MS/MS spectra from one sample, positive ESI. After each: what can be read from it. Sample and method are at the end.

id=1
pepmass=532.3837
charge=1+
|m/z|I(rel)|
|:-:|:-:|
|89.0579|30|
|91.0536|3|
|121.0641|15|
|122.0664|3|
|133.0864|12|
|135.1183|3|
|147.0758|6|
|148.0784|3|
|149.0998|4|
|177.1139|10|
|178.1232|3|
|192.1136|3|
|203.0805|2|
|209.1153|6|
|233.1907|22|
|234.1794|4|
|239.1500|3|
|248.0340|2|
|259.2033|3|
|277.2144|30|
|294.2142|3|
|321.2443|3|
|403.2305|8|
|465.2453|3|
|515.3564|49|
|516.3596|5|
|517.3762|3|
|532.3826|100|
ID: Composition C28H54NO8+; not identified further. Class: Benzene and substituted derivatives. RT = 553 s.
Peak formulas, by exact mass: 532.3826 C28H54NO8+ (precursor); 515.3564 C28H51O8+ (NH3 lost); 403.2305 C20H35O8+ (C8H19N lost); 277.2144 C18H29O2+; 259.2033 C18H27O+; 209.1153 C12H17O3+; 178.1232 C11H16NO+; 121.0641 C8H9O+; 91.0536 C7H7+

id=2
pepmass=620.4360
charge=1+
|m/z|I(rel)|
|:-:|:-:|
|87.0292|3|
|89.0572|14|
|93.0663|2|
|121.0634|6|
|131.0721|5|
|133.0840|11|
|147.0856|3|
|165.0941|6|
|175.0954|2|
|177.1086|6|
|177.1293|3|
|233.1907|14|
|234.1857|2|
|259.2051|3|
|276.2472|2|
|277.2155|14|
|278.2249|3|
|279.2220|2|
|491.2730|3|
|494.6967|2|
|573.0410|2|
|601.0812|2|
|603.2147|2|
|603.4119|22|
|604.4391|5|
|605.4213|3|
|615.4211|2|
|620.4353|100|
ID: Composition C32H62NO10+; not identified further. Class: Phenol ethers. RT = 506 s.
Peak formulas, by exact mass: 620.4353 C32H62NO10+ (precursor); 603.4119 C32H59O10+ (NH3 lost); 277.2155 C18H29O2+; 259.2051 C18H27O+; 234.1857 C15H24NO+; 175.0954 C8H15O4+; 133.0840 C6H13O3+; 121.0634 C8H9O+

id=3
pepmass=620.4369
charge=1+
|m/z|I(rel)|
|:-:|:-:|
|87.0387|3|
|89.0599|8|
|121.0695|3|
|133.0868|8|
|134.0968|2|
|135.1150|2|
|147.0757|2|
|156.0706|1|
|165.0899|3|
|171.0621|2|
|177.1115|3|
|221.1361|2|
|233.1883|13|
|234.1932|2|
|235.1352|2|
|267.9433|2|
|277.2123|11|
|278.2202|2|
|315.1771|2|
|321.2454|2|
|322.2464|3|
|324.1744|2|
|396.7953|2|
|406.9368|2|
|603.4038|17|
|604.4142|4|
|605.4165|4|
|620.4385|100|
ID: Composition C32H62NO10+; not identified further. Class: Benzene and substituted derivatives. RT = 510 s.
Peak formulas, by exact mass: 620.4385 C32H62NO10+ (precursor); 603.4038 C32H59O10+ (NH3 lost); 315.1771 C16H27O6+; 221.1361 C10H21O5+; 135.1150 C10H15+; 133.0868 C6H13O3+; 89.0599 C4H9O2+

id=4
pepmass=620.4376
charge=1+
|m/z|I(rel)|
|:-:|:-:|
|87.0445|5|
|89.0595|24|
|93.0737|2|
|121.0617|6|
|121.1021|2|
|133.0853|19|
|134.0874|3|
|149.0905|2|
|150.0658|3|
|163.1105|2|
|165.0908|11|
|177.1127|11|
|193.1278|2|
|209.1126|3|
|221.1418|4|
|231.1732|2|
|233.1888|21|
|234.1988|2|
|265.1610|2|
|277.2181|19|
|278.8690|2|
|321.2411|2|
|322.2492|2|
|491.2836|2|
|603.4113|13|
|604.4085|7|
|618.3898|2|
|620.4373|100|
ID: Composition C32H62NO10+; not identified further. Class: Benzene and substituted derivatives. RT = 563 s.
Peak formulas, by exact mass: 620.4373 C32H62NO10+ (precursor); 604.4085 C31H58NO10+ (CH4 lost); 603.4113 C32H59O10+ (NH3 lost); 491.2836 C24H43O10+ (C8H19N lost); 321.2411 C20H33O3+; 265.1610 C12H25O6+; 231.1732 C16H23O+; 163.1105 C11H15O+; 133.0853 C6H13O3+; 121.1021 C9H13+; 89.0595 C4H9O2+; 87.0445 C4H7O2+

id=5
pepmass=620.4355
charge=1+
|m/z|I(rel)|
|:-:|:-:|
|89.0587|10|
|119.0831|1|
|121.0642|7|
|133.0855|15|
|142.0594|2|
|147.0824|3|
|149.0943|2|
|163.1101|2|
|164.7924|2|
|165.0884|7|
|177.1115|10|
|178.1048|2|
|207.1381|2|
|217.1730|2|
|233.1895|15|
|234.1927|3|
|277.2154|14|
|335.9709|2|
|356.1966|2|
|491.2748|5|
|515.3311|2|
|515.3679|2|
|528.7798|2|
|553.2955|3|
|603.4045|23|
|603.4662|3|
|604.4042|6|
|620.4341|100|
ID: Composition C32H62NO10+; not identified further. Class: Phenol ethers. RT = 489 s.
Peak formulas, by exact mass: 620.4341 C32H62NO10+ (precursor); 604.4042 C31H58NO10+ (CH4 lost); 603.4045 C32H59O10+ (NH3 lost); 277.2154 C18H29O2+; 207.1381 C13H19O2+; 163.1101 C11H15O+; 149.0943 C10H13O+; 133.0855 C6H13O3+; 121.0642 C8H9O+; 89.0587 C4H9O2+

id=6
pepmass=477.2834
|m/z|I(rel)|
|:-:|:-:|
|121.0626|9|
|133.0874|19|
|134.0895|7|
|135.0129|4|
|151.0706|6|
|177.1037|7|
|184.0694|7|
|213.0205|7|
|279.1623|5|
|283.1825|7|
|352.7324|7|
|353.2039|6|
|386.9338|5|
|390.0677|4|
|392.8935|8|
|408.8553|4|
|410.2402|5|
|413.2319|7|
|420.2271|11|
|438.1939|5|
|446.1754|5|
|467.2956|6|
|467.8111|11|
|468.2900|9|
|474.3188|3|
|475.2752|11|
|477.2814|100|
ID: Unknown. RT = 508 s

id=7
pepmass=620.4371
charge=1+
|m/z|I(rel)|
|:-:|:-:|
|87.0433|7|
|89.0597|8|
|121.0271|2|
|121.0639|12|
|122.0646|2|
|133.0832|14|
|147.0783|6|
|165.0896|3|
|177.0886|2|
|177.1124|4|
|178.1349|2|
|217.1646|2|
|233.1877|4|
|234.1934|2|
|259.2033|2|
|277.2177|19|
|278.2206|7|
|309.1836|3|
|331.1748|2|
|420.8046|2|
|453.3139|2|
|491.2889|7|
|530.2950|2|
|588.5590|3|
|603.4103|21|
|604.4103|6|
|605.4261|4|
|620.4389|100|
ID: Ion C32H62NO10+, likely [M+NH4]+ of C32H58O10; structure open. RT = 548 s.
Possible structures for C32H58O10 [M+NH4]+ (probability): 24% Igepal CA, CC(C)(C)CC(C)(C)c1ccc(OCCOCCOCCOCCOCCOCCOCCOCCOCCO)cc1; 23% CCCCCCCCc1ccc(OCCOCCOCCOCCOCCOCCOCCOCCOCCO)cc1; 53% none of these
Peak formulas, by exact mass: 620.4389 C32H62NO10+ (precursor); 603.4103 C32H59O10+ (NH3 lost); 331.1748 C16H27O7+; 309.1836 C21H25O2+; 277.2177 C18H29O2+; 259.2033 C18H27O+; 177.0886 C11H13O2+; 121.0639 C8H9O+; 121.0271 C7H5O2+; 89.0597 C4H9O2+; 87.0433 C4H7O2+

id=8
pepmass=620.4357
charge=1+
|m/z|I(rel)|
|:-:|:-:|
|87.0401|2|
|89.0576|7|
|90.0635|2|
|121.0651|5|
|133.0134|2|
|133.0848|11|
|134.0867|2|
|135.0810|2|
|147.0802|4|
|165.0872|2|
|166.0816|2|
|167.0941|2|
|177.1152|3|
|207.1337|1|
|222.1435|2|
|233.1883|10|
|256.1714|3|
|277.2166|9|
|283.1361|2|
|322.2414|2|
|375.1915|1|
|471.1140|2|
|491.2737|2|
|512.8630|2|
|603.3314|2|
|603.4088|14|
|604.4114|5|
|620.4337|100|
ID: Composition C32H62NO10+; not identified further. Class: Benzene and substituted derivatives. RT = 481 s.
Peak formulas, by exact mass: 620.4337 C32H62NO10+ (precursor); 603.4088 C32H59O10+ (NH3 lost); 283.1361 C11H23O8+; 277.2166 C18H29O2+; 147.0802 C10H11O+; 135.0810 C9H11O+; 133.0848 C6H13O3+; 133.0134 C4H5O5+; 121.0651 C8H9O+

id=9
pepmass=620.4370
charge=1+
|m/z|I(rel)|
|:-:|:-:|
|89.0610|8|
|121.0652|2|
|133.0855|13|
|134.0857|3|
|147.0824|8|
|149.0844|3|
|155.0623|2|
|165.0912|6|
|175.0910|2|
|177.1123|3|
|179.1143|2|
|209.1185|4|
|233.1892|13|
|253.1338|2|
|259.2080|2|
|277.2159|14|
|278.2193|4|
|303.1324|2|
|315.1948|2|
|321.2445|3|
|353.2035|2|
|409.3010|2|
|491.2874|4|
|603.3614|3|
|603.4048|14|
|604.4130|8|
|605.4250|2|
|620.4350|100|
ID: Composition C32H62NO10+; not identified further. Class: Benzene and substituted derivatives. RT = 516 s.
Peak formulas, by exact mass: 620.4350 C32H62NO10+ (precursor); 603.4048 C32H59O10+ (NH3 lost); 491.2874 C24H43O10+ (C8H19N lost); 315.1948 C20H27O3+; 277.2159 C18H29O2+; 133.0855 C6H13O3+; 121.0652 C8H9O+

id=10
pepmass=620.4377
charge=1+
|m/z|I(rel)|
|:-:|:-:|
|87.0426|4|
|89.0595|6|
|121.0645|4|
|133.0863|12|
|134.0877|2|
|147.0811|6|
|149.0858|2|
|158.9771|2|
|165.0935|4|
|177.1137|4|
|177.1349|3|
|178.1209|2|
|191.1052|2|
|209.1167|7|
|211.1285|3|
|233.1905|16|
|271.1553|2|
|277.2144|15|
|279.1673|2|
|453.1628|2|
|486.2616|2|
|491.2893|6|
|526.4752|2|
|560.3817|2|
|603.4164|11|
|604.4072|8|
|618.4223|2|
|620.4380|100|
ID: Composition C32H62NO10+; not identified further. Class: Benzene and substituted derivatives. RT = 559 s.
Peak formulas, by exact mass: 620.4380 C32H62NO10+ (precursor); 604.4072 C31H58NO10+ (CH4 lost); 560.3817 C29H54NO9+ (C3H8O lost); 277.2144 C18H29O2+; 209.1167 C12H17O3+; 191.1052 C12H15O2+; 178.1209 C11H16NO+; 158.9771 CH3O9+; 147.0811 C10H11O+; 133.0863 C6H13O3+; 121.0645 C8H9O+; 89.0595 C4H9O2+; 87.0426 C4H7O2+

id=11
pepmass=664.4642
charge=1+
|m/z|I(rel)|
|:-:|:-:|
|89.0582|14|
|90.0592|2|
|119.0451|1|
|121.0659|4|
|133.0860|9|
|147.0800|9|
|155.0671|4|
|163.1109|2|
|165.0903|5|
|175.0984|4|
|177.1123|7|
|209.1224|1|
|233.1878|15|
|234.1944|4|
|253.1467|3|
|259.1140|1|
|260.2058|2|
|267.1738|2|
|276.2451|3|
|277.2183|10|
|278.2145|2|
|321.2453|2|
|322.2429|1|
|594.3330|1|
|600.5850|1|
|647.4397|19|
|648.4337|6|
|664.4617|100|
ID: Composition C34H66NO11+; not identified further. Class: Benzene and substituted derivatives. RT = 554 s.
Peak formulas, by exact mass: 664.4617 C34H66NO11+ (precursor); 648.4337 C33H62NO11+ (CH4 lost); 647.4397 C34H63O11+ (NH3 lost); 267.1738 C19H23O+; 163.1109 C11H15O+; 147.0800 C10H11O+; 133.0860 C6H13O3+; 121.0659 C8H9O+; 89.0582 C4H9O2+

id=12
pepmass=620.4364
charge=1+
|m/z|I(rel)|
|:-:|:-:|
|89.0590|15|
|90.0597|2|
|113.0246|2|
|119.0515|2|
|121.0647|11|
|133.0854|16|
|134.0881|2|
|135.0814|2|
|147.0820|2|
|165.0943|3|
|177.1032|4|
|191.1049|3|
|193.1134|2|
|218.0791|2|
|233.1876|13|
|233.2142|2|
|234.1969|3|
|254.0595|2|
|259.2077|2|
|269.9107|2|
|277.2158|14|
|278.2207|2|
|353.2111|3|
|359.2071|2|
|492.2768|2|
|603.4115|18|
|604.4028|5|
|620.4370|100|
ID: Composition C32H62NO10+; not identified further. RT = 541 s.
Peak formulas, by exact mass: 620.4370 C32H62NO10+ (precursor); 604.4028 C31H58NO10+ (CH4 lost); 603.4115 C32H59O10+ (NH3 lost); 492.2768 C23H42NO10+ (C9H20 lost); 359.2071 C18H31O7+; 277.2158 C18H29O2+; 218.0791 C12H12NO3+; 191.1049 C12H15O2+; 135.0814 C9H11O+; 133.0854 C6H13O3+; 121.0647 C8H9O+; 89.0590 C4H9O2+

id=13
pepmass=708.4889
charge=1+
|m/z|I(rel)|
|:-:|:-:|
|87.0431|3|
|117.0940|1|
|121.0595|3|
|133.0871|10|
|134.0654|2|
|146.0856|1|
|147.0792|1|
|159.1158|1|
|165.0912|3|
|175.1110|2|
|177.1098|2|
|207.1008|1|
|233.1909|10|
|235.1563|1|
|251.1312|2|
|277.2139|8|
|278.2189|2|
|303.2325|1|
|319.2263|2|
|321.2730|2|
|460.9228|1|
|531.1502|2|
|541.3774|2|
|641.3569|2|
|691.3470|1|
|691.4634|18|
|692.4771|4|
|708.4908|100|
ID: Composition C36H70NO12+; not identified further. RT = 515 s.
Peak formulas, by exact mass: 708.4908 C36H70NO12+ (precursor); 691.4634 C36H67O12+ (NH3 lost); 319.2263 C20H31O3+; 303.2325 C20H31O2+; 277.2139 C18H29O2+; 207.1008 C12H15O3+; 175.1110 C12H15O+; 159.1158 C12H15+; 147.0792 C10H11O+; 87.0431 C4H7O2+

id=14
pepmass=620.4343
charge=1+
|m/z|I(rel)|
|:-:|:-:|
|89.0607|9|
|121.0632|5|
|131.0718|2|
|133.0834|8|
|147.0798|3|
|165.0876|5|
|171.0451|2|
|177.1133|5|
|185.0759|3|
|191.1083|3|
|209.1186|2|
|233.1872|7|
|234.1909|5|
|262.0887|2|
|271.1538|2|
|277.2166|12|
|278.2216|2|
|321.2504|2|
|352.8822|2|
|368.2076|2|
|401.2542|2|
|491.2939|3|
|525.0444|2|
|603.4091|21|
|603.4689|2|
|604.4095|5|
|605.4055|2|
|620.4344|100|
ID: Composition C32H62NO10+; not identified further. Class: Benzene and substituted derivatives. RT = 544 s.
Peak formulas, by exact mass: 620.4344 C32H62NO10+ (precursor); 603.4091 C32H59O10+ (NH3 lost); 401.2542 C21H37O7+; 277.2166 C18H29O2+; 271.1538 C14H23O5+; 262.0887 C10H16NO7+; 147.0798 C10H11O+; 121.0632 C8H9O+; 89.0607 C4H9O2+

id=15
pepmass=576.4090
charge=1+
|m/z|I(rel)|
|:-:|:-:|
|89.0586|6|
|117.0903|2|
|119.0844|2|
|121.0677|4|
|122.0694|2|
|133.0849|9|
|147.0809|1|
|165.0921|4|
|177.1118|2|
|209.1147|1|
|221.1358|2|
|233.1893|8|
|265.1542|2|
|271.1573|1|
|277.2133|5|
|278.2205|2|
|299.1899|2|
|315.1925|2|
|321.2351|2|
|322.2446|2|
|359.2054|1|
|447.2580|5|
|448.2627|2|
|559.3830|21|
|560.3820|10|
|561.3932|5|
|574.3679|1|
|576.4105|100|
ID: Composition C30H58NO9+; not identified further. Class: Benzene and substituted derivatives. RT = 518 s.
Peak formulas, by exact mass: 576.4105 C30H58NO9+ (precursor); 560.3820 C29H54NO9+ (CH4 lost); 559.3830 C30H55O9+ (NH3 lost); 447.2580 C22H39O9+ (C8H19N lost); 359.2054 C18H31O7+; 315.1925 C20H27O3+; 277.2133 C18H29O2+; 221.1358 C10H21O5+; 209.1147 C12H17O3+; 147.0809 C10H11O+; 133.0849 C6H13O3+; 119.0844 C9H11+; 117.0903 C6H13O2+; 89.0586 C4H9O2+

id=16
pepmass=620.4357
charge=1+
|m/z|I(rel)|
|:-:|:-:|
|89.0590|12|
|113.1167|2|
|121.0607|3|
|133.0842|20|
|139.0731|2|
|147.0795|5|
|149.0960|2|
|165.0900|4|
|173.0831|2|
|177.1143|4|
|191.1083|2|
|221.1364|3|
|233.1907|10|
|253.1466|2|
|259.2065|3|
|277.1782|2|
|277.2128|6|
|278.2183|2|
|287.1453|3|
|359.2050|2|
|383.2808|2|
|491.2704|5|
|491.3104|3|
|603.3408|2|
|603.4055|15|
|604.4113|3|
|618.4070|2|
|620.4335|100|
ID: Composition C32H62NO10+; not identified further. RT = 498 s.
Peak formulas, by exact mass: 620.4335 C32H62NO10+ (precursor); 603.4055 C32H59O10+ (NH3 lost); 383.2808 C22H39O5+; 359.2050 C18H31O7+; 287.1453 C14H23O6+; 277.2128 C18H29O2+; 277.1782 C17H25O3+; 259.2065 C18H27O+; 221.1364 C10H21O5+; 149.0960 C10H13O+; 147.0795 C10H11O+; 133.0842 C6H13O3+; 89.0590 C4H9O2+

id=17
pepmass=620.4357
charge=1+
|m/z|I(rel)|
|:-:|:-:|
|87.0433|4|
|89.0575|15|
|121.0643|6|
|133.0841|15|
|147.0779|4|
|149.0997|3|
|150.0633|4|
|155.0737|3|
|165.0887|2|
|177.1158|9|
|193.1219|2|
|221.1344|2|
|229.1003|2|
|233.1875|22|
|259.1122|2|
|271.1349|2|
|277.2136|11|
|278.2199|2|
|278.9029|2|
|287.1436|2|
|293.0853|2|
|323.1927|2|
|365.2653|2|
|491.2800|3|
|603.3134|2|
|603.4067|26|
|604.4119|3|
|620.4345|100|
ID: Composition C32H62NO10+; not identified further. Class: Benzene and substituted derivatives. RT = 540 s.
Peak formulas, by exact mass: 620.4345 C32H62NO10+ (precursor); 603.4067 C32H59O10+ (NH3 lost); 491.2800 C24H43O10+ (C8H19N lost); 293.0853 C11H17O9+; 287.1436 C21H19O+; 277.2136 C18H29O2+; 259.1122 C19H15O+; 229.1003 C18H13+; 193.1219 C12H17O2+; 133.0841 C6H13O3+; 121.0643 C8H9O+; 87.0433 C4H7O2+

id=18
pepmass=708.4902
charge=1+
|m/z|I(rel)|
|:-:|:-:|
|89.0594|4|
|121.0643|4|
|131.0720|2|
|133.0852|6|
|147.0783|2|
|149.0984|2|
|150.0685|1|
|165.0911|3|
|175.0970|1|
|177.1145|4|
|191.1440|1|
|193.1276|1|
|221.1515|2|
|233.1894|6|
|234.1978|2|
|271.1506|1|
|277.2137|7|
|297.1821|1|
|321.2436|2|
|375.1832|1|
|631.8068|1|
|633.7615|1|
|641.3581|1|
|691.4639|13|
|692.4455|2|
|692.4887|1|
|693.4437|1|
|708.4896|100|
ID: Composition C36H70NO12+; not identified further. RT = 549 s.
Peak formulas, by exact mass: 708.4896 C36H70NO12+ (precursor); 691.4639 C36H67O12+ (NH3 lost); 375.1832 C14H31O11+; 297.1821 C20H25O2+; 277.2137 C18H29O2+; 271.1506 C14H23O5+; 221.1515 C14H21O2+; 191.1440 C13H19O+; 175.0970 C8H15O4+; 133.0852 C6H13O3+; 121.0643 C8H9O+; 89.0594 C4H9O2+

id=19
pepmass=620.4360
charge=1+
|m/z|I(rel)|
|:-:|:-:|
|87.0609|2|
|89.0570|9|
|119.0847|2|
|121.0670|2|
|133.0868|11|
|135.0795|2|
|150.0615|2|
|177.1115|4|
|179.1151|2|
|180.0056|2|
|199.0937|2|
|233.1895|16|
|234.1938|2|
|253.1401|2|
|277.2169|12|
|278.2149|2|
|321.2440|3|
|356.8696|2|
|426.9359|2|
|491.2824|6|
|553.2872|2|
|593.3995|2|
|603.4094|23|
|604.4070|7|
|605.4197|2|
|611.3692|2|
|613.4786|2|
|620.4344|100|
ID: Composition C32H62NO10+; not identified further. Class: Benzene and substituted derivatives. RT = 491 s.
Peak formulas, by exact mass: 620.4344 C32H62NO10+ (precursor); 604.4070 C31H58NO10+ (CH4 lost); 603.4094 C32H59O10+ (NH3 lost); 491.2824 C24H43O10+ (C8H19N lost); 277.2169 C18H29O2+; 253.1401 C14H21O4+; 135.0795 C9H11O+; 133.0868 C6H13O3+; 119.0847 C9H11+

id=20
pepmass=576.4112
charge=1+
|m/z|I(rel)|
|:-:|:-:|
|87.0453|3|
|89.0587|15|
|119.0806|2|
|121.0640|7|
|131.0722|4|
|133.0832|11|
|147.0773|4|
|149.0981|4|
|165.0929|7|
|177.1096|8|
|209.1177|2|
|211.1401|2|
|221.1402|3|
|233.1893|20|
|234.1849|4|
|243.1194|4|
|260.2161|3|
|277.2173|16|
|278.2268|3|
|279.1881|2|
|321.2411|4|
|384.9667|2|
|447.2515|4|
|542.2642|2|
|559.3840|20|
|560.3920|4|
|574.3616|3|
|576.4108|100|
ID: Composition C30H58NO9+; not identified further. RT = 507 s.
Peak formulas, by exact mass: 576.4108 C30H58NO9+ (precursor); 559.3840 C30H55O9+ (NH3 lost); 277.2173 C18H29O2+; 234.1849 C15H24NO+; 209.1177 C12H17O3+; 121.0640 C8H9O+; 89.0587 C4H9O2+; 87.0453 C4H7O2+

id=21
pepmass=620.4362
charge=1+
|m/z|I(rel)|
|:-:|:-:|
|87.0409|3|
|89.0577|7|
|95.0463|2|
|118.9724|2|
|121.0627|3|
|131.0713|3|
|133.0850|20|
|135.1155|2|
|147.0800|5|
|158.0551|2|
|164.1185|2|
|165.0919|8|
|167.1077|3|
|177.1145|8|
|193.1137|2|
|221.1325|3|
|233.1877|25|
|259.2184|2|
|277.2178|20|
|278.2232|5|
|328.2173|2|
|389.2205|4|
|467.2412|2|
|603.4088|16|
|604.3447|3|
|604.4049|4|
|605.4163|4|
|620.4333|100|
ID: Composition C32H62NO10+; not identified further. Class: Benzene and substituted derivatives. RT = 515 s.
Peak formulas, by exact mass: 620.4333 C32H62NO10+ (precursor); 604.4049 C31H58NO10+ (CH4 lost); 603.4088 C32H59O10+ (NH3 lost); 277.2178 C18H29O2+; 221.1325 C17H17+; 147.0800 C10H11O+; 135.1155 C10H15+; 133.0850 C6H13O3+; 131.0713 C6H11O3+

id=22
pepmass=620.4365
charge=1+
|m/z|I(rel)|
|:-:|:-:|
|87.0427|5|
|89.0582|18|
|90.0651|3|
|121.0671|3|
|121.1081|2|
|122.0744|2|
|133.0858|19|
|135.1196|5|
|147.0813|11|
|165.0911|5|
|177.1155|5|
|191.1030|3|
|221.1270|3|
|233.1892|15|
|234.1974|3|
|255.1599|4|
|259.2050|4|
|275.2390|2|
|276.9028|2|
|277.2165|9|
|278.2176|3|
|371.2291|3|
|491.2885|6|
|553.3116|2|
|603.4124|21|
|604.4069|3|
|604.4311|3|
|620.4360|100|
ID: Composition C32H62NO10+; not identified further. RT = 486 s.
Peak formulas, by exact mass: 620.4360 C32H62NO10+ (precursor); 604.4069 C31H58NO10+ (CH4 lost); 603.4124 C32H59O10+ (NH3 lost); 277.2165 C18H29O2+; 259.2050 C18H27O+; 255.1599 C14H23O4+; 147.0813 C10H11O+; 133.0858 C6H13O3+; 89.0582 C4H9O2+; 87.0427 C4H7O2+

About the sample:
MS platform: maXis 4G
Run type: blank
Data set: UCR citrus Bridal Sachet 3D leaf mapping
